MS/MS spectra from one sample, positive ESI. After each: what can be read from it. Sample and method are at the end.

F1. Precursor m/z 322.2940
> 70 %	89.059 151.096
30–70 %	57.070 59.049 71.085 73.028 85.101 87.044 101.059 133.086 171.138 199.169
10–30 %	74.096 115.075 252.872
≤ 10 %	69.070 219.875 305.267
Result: Ion C17H40NO4+, likely [M+NH4]+ of C17H36O4; structure open. Class: Organooxygen compounds. Retention time: 1226 s.
Peak formulas, by exact mass: 57.070 C4H9+ | 59.049 C3H7O+ | 69.070 C5H9+ | 71.085 C5H11+ | 73.028 C3H5O2+ | 85.101 C6H13+ | 87.044 C4H7O2+ | 101.059 C5H9O2+ | 115.075 C6H11O2+ | 151.096 C6H15O4+ loss of C11H25N | 171.138 C10H19O2+ loss of C7H21NO2 | 305.267 C17H37O4+ loss of NH3

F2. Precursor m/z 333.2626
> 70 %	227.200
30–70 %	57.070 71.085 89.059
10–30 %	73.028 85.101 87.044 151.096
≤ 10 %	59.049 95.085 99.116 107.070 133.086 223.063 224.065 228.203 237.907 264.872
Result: Ion C18H37O5+, likely [M+H]+ of C18H36O5; structure open. Class: Fatty Acyls. Retention time: 1231 s.
Peak formulas, by exact mass: 57.070 C4H9+ | 59.049 C3H7O+ | 71.085 C5H11+ | 73.028 C3H5O2+ | 85.101 C6H13+ | 87.044 C4H7O2+ | 95.085 C7H11+ | 99.116 C7H15+ | 107.070 C4H11O3+ | 151.096 C6H15O4+ loss of C12H22O | 227.200 C14H27O2+ loss of C4H10O3
Candidates for C18H36O5 [M+H]+, with the chance of each: 2-[2-(2-hydroxyethoxy)ethoxy]ethyl 2-butyloctanoate, CCCCCCC(CCCC)C(=O)OCCOCCOCCO: 9% | 2-[2-(2-hydroxyethoxy)ethoxy]ethyl dodecanoate, CCCCCCCCCCCC(=O)OCCOCCOCCO: 5% | something else: 86%

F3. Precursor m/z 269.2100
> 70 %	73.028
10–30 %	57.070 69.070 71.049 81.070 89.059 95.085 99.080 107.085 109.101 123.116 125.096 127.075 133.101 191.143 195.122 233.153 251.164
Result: Ion formula C16H29O3+; adduct and structure open. Retention time: 1245 s.
Peak formulas, by exact mass: 57.070 C4H9+ | 69.070 C5H9+ | 71.049 C4H7O+ loss of C12H22O2 | 73.028 C3H5O2+ loss of C13H24O | 81.070 C6H9+ loss of C10H20O3 | 95.085 C7H11+ loss of C9H18O3 | 99.080 C6H11O+ loss of C10H18O2 | 107.085 C8H11+ loss of C8H18O3 | 109.101 C8H13+ loss of C8H16O3 | 123.116 C9H15+ loss of C7H14O3 | 125.096 C8H13O+ loss of C8H16O2 | 127.075 C7H11O2+ loss of C9H18O | 133.101 C10H13+ loss of C6H16O3 | 191.143 C13H19O+ loss of C3H10O2

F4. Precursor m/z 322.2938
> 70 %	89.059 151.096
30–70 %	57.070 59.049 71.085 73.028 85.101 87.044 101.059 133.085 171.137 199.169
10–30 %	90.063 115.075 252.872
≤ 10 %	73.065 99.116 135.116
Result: Ion C17H40NO4+, likely [M+NH4]+ of C17H36O4; structure open. Retention time: 1254 s.
Peak formulas, by exact mass: 57.070 C4H9+ | 59.049 C3H7O+ | 71.085 C5H11+ | 73.028 C3H5O2+ | 73.065 C4H9O+ | 85.101 C6H13+ | 87.044 C4H7O2+ | 99.116 C7H15+ | 101.059 C5H9O2+ | 115.075 C6H11O2+ | 135.116 C10H15+ loss of C7H25NO4 | 151.096 C6H15O4+ loss of C11H25N | 171.137 C10H19O2+ loss of C7H21NO2

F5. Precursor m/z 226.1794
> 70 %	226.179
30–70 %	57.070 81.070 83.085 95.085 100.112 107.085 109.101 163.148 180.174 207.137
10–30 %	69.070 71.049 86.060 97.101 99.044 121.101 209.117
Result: Ion formula C13H24NO2+; adduct and structure open. Retention time: 1261 s.
Peak formulas, by exact mass: 57.070 C4H9+ loss of C9H15NO2 | 69.070 C5H9+ loss of C8H15NO2 | 71.049 C4H7O+ loss of C9H17NO | 81.070 C6H9+ loss of C7H15NO2 | 83.085 C6H11+ loss of C7H13NO2 | 86.060 C4H8NO+ loss of C9H16O | 95.085 C7H11+ loss of C6H13NO2 | 97.101 C7H13+ loss of C6H11NO2 | 99.044 C5H7O2+ loss of C8H17N | 100.112 C6H14N+ loss of C7H10O2 | 107.085 C8H11+ loss of C5H13NO2 | 109.101 C8H13+ loss of C5H11NO2 | 121.101 C9H13+ loss of C4H11NO2 | 163.148 C12H19+ loss of CH5NO2 | 180.174 C12H22N+ loss of CH2O2 | 226.179 C13H24NO2+ (precursor)

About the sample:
Sample origin: Archangium primigenium
Instrument: Orbitrap Fusion
Run details: method: Orbitrap Fusion
Dataset: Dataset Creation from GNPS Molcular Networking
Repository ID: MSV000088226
